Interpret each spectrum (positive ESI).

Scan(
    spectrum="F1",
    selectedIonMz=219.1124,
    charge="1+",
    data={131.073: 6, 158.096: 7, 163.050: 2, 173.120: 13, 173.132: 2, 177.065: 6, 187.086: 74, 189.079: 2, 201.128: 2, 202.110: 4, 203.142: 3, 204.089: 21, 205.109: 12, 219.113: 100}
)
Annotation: Likely formula C12H14N2O2 ([M+H]+, ion C12H15N2O2+). RT 994 s.
Assigned peaks: m/z 219.113 C12H15N2O2+ (precursor); m/z 204.089 C11H12N2O2+•; m/z 187.086 C11H11N2O+ (loss of CH4O); m/z 177.065 C9H9N2O2+ (loss of C3H6); m/z 158.096 C11H12N+ (loss of CH3NO2)
Ranked candidates for C12H14N2O2 [M+H]+: 2,2,4-trimethyl-6-nitro-1H-quinoline, CC1=CC(C)(C)Nc2ccc([N+](=O)[O-])cc21 31%; 2,2,4-trimethyl-7-nitro-1H-quinoline, CC1=CC(C)(C)Nc2cc([N+](=O)[O-])ccc21 21%; 1,3,3-trimethyl-2-methylidene-5-nitroindole, C=C1N(C)c2ccc([N+](=O)[O-])cc2C1(C)C 6%; none of these 42%

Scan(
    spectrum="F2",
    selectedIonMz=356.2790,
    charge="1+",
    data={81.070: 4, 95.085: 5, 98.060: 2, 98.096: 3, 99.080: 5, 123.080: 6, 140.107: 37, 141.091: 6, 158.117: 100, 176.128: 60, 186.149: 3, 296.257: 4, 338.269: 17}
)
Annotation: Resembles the [M+H]+ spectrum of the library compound (CC(C)CC1NC(=O)CCCCCCCC(C)OC(=O)CC1O, m/z 328.2482); the precursor differs by +C2H4. So [M+H]+ of C20H37NO4. The scaffold is a hypothesis. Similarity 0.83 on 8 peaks. RT 1052 s.
Assigned peaks: m/z 338.269 C20H36NO3+ (loss of H2O); m/z 186.149 C10H20NO2+ (loss of C10H18O2); m/z 176.128 C8H18NO3+ (loss of C12H20O); m/z 158.117 C8H16NO2+ (loss of C12H22O2); m/z 140.107 C8H14NO+; m/z 123.080 C8H11O+

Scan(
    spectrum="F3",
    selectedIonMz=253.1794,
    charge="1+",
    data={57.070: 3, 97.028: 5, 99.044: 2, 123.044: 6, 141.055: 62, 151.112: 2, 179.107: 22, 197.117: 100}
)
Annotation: Likely formula C15H24O3 ([M+H]+, ion C15H25O3+). RT 1019 s.
Assigned peaks: m/z 197.117 C11H17O3+ (loss of C4H8); m/z 179.107 C11H15O2+ (loss of C4H10O); m/z 141.055 C7H9O3+ (loss of C8H16); m/z 123.044 C7H7O2+ (loss of C8H18O); m/z 97.028 C5H5O2+ (loss of C10H20O)
Ranked candidates for C15H24O3 [M+H]+: 5,7-ditert-butyl-8-oxabicyclo[3.2.1]octane-3,6-dione, CC(C)(C)C1C(=O)C2(C(C)(C)C)CC(=O)CC1O2 9%; CC(C)(C)CC(=O)C=CC=CC(=O)OC(C)(C)C (in silico) 4%; none of these 87%

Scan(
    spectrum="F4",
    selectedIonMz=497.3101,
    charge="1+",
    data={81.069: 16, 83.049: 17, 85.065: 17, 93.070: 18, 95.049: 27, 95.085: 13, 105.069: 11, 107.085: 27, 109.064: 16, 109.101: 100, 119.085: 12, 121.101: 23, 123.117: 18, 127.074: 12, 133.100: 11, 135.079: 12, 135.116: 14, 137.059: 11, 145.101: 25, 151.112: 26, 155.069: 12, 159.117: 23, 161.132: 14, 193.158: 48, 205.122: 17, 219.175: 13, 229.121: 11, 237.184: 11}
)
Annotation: Ion formula C27H45O8+; adduct and structure open. RT 985 s.
Assigned peaks: m/z 237.184 C15H25O2+; m/z 219.175 C15H23O+; m/z 205.122 C13H17O2+; m/z 193.158 C13H21O+; m/z 161.132 C12H17+; m/z 159.117 C12H15+; m/z 155.069 C8H11O3+; m/z 151.112 C10H15O+; m/z 145.101 C11H13+; m/z 137.059 C8H9O2+; m/z 135.116 C10H15+; m/z 135.079 C9H11O+; m/z 133.100 C10H13+; m/z 127.074 C7H11O2+; m/z 123.117 C9H15+; m/z 121.101 C9H13+; m/z 119.085 C9H11+; m/z 109.101 C8H13+; m/z 109.064 C7H9O+; m/z 107.085 C8H11+; m/z 105.069 C8H9+; m/z 95.085 C7H11+; m/z 95.049 C6H7O+; m/z 93.070 C7H9+; m/z 85.065 C5H9O+; m/z 83.049 C5H7O+; m/z 81.069 C6H9+

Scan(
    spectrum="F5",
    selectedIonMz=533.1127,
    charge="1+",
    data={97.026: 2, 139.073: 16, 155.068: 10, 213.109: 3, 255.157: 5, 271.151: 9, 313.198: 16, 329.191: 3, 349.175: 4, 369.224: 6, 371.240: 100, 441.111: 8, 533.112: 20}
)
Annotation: No confident match or formula. RT 1053 s.

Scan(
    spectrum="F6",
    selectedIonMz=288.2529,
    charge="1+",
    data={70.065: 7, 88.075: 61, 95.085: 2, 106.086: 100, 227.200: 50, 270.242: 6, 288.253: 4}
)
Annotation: Neutral formula C16H33NO3 ([M+H]+); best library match Lauryl diethanolamide, SMILES C(CC)CCCCCCCCC(=O)N(CCO)CCO. Branching and double-bond position are not determined by this spectrum. RT 987 s.
Assigned peaks: m/z 288.253 C16H34NO3+ (precursor); m/z 270.242 C16H32NO2+ (loss of H2O); m/z 227.200 C14H27O2+ (loss of C2H7NO); m/z 106.086 C4H12NO2+ (loss of C12H22O); m/z 95.085 C7H11+ (loss of C9H23NO3); m/z 88.075 C4H10NO+; m/z 70.065 C4H8N+

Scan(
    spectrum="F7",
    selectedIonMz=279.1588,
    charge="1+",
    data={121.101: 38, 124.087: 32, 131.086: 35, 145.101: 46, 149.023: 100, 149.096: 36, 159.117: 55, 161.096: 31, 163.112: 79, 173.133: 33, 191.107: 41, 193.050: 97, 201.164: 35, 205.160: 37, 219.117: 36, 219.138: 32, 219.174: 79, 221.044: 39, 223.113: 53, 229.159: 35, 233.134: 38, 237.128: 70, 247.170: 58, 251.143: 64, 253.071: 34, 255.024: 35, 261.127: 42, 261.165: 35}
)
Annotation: Ion formula C16H23O4+; adduct and structure open. RT 1082 s.
Assigned peaks: m/z 219.138 C14H19O2+ (loss of C2H4O2); m/z 201.164 C15H21+ (loss of CH2O4); m/z 193.050 C10H9O4+ (loss of C6H14); m/z 191.107 C12H15O2+ (loss of C4H8O2); m/z 173.133 C13H17+ (loss of C3H6O4); m/z 163.112 C11H15O+ (loss of C5H8O3); m/z 161.096 C11H13O+ (loss of C5H10O3); m/z 159.117 C12H15+ (loss of C4H8O4); m/z 149.096 C10H13O+ (loss of C6H10O3); m/z 149.023 C8H5O3+ (loss of C8H18O); m/z 145.101 C11H13+ (loss of C5H10O4); m/z 131.086 C10H11+ (loss of C6H12O4); m/z 121.101 C9H13+ (loss of C7H10O4)

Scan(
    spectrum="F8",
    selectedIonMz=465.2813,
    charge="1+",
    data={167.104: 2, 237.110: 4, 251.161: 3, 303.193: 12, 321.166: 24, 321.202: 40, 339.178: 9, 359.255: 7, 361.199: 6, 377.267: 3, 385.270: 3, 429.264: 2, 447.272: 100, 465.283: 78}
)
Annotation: Likely formula C24H42O7 ([M+Na]+, ion C24H42NaO7+). RT 974 s.
Assigned peaks: m/z 465.283 C24H42NaO7+ (precursor); m/z 447.272 C24H40NaO6+ (loss of H2O); m/z 359.255 C21H36NaO3+ (loss of C3H6O4); m/z 339.178 C16H28NaO6+ (loss of C8H14O); m/z 321.202 C17H30NaO4+ (loss of C7H12O3); m/z 321.166 C16H26NaO5+ (loss of C8H16O2); m/z 303.193 C17H28NaO3+ (loss of C7H14O4); m/z 237.110 C11H18NaO4+

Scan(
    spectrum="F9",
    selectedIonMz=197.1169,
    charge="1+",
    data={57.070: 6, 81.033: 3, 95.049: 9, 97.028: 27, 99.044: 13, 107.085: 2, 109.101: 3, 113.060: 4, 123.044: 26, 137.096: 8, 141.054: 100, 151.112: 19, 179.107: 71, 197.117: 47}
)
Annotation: Ion formula C11H17O3+; adduct and structure open. RT 1021 s.
Assigned peaks: m/z 197.117 C11H17O3+ (precursor); m/z 179.107 C11H15O2+ (loss of H2O); m/z 151.112 C10H15O+ (loss of CH2O2); m/z 141.054 C7H9O3+ (loss of C4H8); m/z 137.096 C9H13O+ (loss of C2H4O2); m/z 123.044 C7H7O2+ (loss of C4H10O); m/z 113.060 C6H9O2+ (loss of C5H8O); m/z 99.044 C5H7O2+ (loss of C6H10O); m/z 97.028 C5H5O2+ (loss of C6H12O); m/z 95.049 C6H7O+ (loss of C5H10O2); m/z 57.070 C4H9+ (loss of C7H8O3)

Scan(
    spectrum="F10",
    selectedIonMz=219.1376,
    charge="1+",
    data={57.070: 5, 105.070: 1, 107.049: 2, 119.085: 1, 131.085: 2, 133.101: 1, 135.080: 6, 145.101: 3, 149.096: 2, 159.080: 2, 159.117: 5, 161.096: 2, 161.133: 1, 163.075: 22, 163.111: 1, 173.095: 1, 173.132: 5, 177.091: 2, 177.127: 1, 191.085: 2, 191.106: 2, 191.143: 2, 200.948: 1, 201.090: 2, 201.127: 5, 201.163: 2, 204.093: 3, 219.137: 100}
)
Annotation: Ion formula C14H19O2+; adduct and structure open. RT 982 s.
Assigned peaks: m/z 219.137 C14H19O2+ (precursor); m/z 201.127 C14H17O+ (loss of H2O); m/z 191.143 C13H19O+ (loss of CO); m/z 191.106 C12H15O2+ (loss of C2H4); m/z 177.127 C12H17O+ (loss of C2H2O); m/z 177.091 C11H13O2+ (loss of C3H6); m/z 173.132 C13H17+ (loss of CH2O2); m/z 173.095 C12H13O+ (loss of C2H6O); m/z 163.111 C11H15O+ (loss of C3H4O); m/z 163.075 C10H11O2+ (loss of C4H8); m/z 161.133 C12H17+ (loss of C2H2O2); m/z 161.096 C11H13O+ (loss of C3H6O); m/z 159.117 C12H15+ (loss of C2H4O2); m/z 159.080 C11H11O+ (loss of C3H8O); m/z 149.096 C10H13O+ (loss of C4H6O); m/z 145.101 C11H13+ (loss of C3H6O2); m/z 135.080 C9H11O+ (loss of C5H8O); m/z 133.101 C10H13+ (loss of C4H6O2); m/z 131.085 C10H11+ (loss of C4H8O2); m/z 119.085 C9H11+ (loss of C5H8O2); m/z 107.049 C7H7O+ (loss of C7H12O); m/z 105.070 C8H9+ (loss of C6H10O2); m/z 57.070 C4H9+ (loss of C10H10O2)

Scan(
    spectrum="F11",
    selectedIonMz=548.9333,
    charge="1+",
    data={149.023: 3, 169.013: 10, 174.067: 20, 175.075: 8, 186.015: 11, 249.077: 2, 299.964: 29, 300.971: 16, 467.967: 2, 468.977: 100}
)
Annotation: No confident match or formula. RT 1005 s.

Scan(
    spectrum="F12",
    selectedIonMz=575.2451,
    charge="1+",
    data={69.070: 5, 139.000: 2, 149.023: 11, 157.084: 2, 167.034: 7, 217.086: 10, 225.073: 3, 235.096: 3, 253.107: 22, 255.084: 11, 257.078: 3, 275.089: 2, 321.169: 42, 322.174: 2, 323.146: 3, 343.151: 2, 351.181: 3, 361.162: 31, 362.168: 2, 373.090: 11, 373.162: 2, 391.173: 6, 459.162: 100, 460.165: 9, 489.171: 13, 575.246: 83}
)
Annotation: Likely formula C28H40O11 ([M+Na]+, ion C28H40NaO11+). RT 1019 s.
Assigned peaks: m/z 575.246 C28H40NaO11+ (precursor); m/z 489.171 C23H30NaO10+ (loss of C5H10O); m/z 459.162 C22H28NaO9+ (loss of C6H12O2); m/z 391.173 C19H28NaO7+ (loss of C9H12O4); m/z 373.090 C17H18NaO8+; m/z 361.162 C18H26NaO6+; m/z 321.169 C18H25O5+; m/z 255.084 C10H16NaO6+; m/z 253.107 C13H17O5+; m/z 217.086 C13H13O3+; m/z 167.034 C8H7O4+; m/z 149.023 C8H5O3+; m/z 69.070 C5H9+

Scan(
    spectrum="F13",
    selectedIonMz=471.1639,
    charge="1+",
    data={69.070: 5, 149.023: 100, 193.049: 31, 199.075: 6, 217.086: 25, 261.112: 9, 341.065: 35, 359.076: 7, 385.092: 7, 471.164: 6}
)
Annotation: Precursor ion composition C25H27O9+; no structure assigned. RT 1091 s.
Assigned peaks: m/z 471.164 C25H27O9+ (precursor); m/z 385.092 C20H17O8+ (loss of C5H10O); m/z 359.076 C18H15O8+ (loss of C7H12O); m/z 341.065 C18H13O7+ (loss of C7H14O2); m/z 261.112 C15H17O4+; m/z 217.086 C13H13O3+; m/z 199.075 C13H11O2+; m/z 193.049 C10H9O4+; m/z 149.023 C8H5O3+; m/z 69.070 C5H9+

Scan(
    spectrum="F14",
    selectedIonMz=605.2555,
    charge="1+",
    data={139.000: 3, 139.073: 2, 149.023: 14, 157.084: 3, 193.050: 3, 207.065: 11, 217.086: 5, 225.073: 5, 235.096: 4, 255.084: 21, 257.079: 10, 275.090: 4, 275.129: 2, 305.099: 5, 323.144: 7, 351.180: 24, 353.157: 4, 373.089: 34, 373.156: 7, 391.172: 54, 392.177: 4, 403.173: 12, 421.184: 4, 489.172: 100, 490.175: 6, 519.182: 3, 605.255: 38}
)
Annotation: Likely formula C29H42O12 ([M+Na]+, ion C29H42NaO12+). RT 982 s.
Assigned peaks: m/z 605.255 C29H42NaO12+ (precursor); m/z 489.172 C23H30NaO10+ (loss of C6H12O2); m/z 403.173 C20H28NaO7+; m/z 391.172 C19H28NaO7+; m/z 373.089 C17H18NaO8+; m/z 351.180 C19H27O6+; m/z 305.099 C14H18NaO6+; m/z 257.079 C13H14NaO4+; m/z 255.084 C10H16NaO6+; m/z 225.073 C9H14NaO5+; m/z 217.086 C13H13O3+; m/z 207.065 C11H11O4+; m/z 149.023 C8H5O3+

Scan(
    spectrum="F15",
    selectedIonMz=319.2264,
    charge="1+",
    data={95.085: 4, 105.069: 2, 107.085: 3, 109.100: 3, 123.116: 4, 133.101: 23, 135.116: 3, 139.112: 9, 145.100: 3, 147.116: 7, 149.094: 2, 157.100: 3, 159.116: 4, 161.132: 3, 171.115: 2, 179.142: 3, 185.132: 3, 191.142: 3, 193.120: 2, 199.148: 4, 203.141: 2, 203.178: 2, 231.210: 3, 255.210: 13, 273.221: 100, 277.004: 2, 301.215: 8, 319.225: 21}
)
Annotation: Likely formula C20H30O3 ([M+H]+, ion C20H31O3+). RT 1080 s.
Assigned peaks: m/z 319.225 C20H31O3+ (precursor); m/z 273.221 C19H29O+ (loss of CH2O2); m/z 255.210 C19H27+ (loss of CH2O2 + H2O); m/z 199.148 C15H19+ (loss of C5H12O3); m/z 147.116 C11H15+ (loss of C9H16O3); m/z 139.112 C9H15O+ (loss of C11H16O2); m/z 133.101 C10H13+ (loss of C10H18O3)
Ranked candidates for C20H30O3 [M+H]+: Isosteviol, CC12CCC3C(CCC4C(C)(C(=O)O)CCCC34C)(CC1=O)C2 19%; CC12CCC3C(CCC4C(C)(C(=O)O)CCCC43C)(C1)C(=O)C2 8%; Steviol, C=C1CC23CCC4C(C)(C(=O)O)CCCC4(C)C2CCC1(O)C3 5%; none of these 68%

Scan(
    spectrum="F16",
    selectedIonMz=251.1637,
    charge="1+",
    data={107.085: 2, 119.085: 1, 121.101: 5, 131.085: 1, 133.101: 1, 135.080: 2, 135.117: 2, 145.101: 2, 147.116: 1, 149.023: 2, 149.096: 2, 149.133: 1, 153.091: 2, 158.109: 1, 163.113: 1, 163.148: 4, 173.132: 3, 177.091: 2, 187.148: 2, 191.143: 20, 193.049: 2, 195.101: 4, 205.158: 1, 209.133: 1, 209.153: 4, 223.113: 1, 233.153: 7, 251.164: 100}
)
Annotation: Ion formula C15H23O3+; adduct and structure open. RT 1054 s.
Assigned peaks: m/z 251.164 C15H23O3+ (precursor); m/z 233.153 C15H21O2+ (loss of H2O); m/z 209.153 C13H21O2+ (loss of C2H2O); m/z 205.158 C14H21O+ (loss of CH2O2); m/z 195.101 C11H15O3+ (loss of C4H8); m/z 191.143 C13H19O+ (loss of C2H4O2); m/z 187.148 C14H19+ (loss of CH2O2 + H2O); m/z 177.091 C11H13O2+ (loss of C4H10O); m/z 173.132 C13H17+ (loss of C2H6O3); m/z 163.148 C12H19+ (loss of C3H4O3); m/z 153.091 C9H13O2+ (loss of C6H10O); m/z 149.133 C11H17+ (loss of C4H6O3); m/z 149.096 C10H13O+ (loss of C5H10O2); m/z 147.116 C11H15+ (loss of C4H8O3); m/z 145.101 C11H13+ (loss of C4H10O3); m/z 135.117 C10H15+ (loss of C5H8O3); m/z 135.080 C9H11O+ (loss of C6H12O2); m/z 133.101 C10H13+ (loss of C5H10O3); m/z 131.085 C10H11+ (loss of C5H12O3); m/z 121.101 C9H13+ (loss of C6H10O3); m/z 119.085 C9H11+ (loss of C6H12O3); m/z 107.085 C8H11+ (loss of C7H12O3)

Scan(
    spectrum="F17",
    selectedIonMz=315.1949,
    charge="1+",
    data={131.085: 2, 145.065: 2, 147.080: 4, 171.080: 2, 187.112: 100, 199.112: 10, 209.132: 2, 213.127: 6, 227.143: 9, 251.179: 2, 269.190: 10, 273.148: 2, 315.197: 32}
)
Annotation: [M+H]+, C20H26O3, CC(C)c1ccc2c(c1)C(=O)CC1C(C)(C(=O)O)CCCC21C, 1,4a-dimethyl-9-oxo-7-propan-2-yl-3,4,10,10a-tetrahydro-2H-phenanthrene-1-carboxylic acid [level 2]. Belongs to Prenol lipids. RT 1079 s.
Assigned peaks: m/z 315.197 C20H27O3+ (precursor); m/z 273.148 C17H21O3+ (loss of C3H6); m/z 269.190 C19H25O+ (loss of CH2O2); m/z 251.179 C19H23+ (loss of CH2O2 + H2O); m/z 227.143 C16H19O+ (loss of C4H8O2); m/z 213.127 C15H17O+ (loss of C5H10O2); m/z 209.132 C16H17+ (loss of C4H10O3); m/z 199.112 C14H15O+ (loss of C6H12O2); m/z 187.112 C13H15O+ (loss of C7H12O2); m/z 171.080 C12H11O+ (loss of C8H16O2); m/z 147.080 C10H11O+ (loss of C10H16O2); m/z 145.065 C10H9O+ (loss of C10H18O2); m/z 131.085 C10H11+ (loss of C10H16O3)

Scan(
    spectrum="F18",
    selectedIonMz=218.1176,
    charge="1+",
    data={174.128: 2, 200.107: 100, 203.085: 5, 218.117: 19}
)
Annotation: Likely formula C13H15NO2 ([M+H]+, ion C13H16NO2+). RT 978 s.
Assigned peaks: m/z 218.117 C13H16NO2+ (precursor); m/z 200.107 C13H14NO+ (loss of H2O)
Ranked candidates for C13H15NO2 [M+H]+: 5-(5-hydroxy-1H-indol-3-yl)pentan-2-one, CC(=O)CCCc1c[nH]c2ccc(O)cc12 35%; 2,2,4-trimethyl-1,2-dihydroquinoline-8-carboxylic acid, CC1=CC(C)(C)Nc2c(C(=O)O)cccc21 4%; none of these 61%

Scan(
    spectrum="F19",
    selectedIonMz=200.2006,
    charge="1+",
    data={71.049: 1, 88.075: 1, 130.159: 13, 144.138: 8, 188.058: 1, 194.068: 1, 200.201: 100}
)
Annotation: Likely formula C12H25NO ([M+H]+, ion C12H26NO+). RT 1017 s.
Assigned peaks: m/z 200.201 C12H26NO+ (precursor); m/z 144.138 C8H18NO+ (loss of C4H8); m/z 130.159 C8H20N+ (loss of C4H6O); m/z 88.075 C4H10NO+ (loss of C8H16); m/z 71.049 C4H7O+ (loss of C8H19N)
Ranked candidates for C12H25NO [M+H]+: N,N-dibutylbutanamide, CCCCN(CCCC)C(=O)CCC 28%; N,N-dibutyl-2-methylpropanamide, CCCCN(CCCC)C(=O)C(C)C 14%; none of these 58%

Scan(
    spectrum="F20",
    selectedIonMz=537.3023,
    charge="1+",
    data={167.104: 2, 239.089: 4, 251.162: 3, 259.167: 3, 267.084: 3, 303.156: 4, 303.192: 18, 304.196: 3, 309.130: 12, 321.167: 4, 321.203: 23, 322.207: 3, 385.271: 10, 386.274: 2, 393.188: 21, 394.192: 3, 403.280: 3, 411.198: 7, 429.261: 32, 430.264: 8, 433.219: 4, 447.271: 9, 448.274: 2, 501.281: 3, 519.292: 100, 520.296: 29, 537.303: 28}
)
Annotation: Likely formula C27H46O9 ([M+Na]+, ion C27H46NaO9+). RT 986 s.
Assigned peaks: m/z 537.303 C27H46NaO9+ (precursor); m/z 519.292 C27H44NaO8+ (loss of H2O); m/z 447.271 C24H40NaO6+ (loss of C3H6O3); m/z 433.219 C22H34NaO7+ (loss of C5H12O2); m/z 429.261 C24H38NaO5+ (loss of C3H8O4); m/z 411.198 C19H32NaO8+ (loss of C8H14O); m/z 393.188 C19H30NaO7+ (loss of C8H16O2); m/z 385.271 C23H38NaO3+ (loss of C4H8O6); m/z 321.203 C17H30NaO4+; m/z 321.167 C16H26NaO5+; m/z 309.130 C14H22NaO6+; m/z 303.192 C17H28NaO3+; m/z 303.156 C16H24NaO4+; m/z 239.089 C10H16NaO5+

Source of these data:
Source given for the study: environmental samples
Acquired on: Q Exactive
Preparation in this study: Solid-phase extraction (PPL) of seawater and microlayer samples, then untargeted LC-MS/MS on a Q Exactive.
Material: dissolved organic matter
Setting: seaspray mesocosm
Extract: solid-phase extraction (PPL)
Dataset: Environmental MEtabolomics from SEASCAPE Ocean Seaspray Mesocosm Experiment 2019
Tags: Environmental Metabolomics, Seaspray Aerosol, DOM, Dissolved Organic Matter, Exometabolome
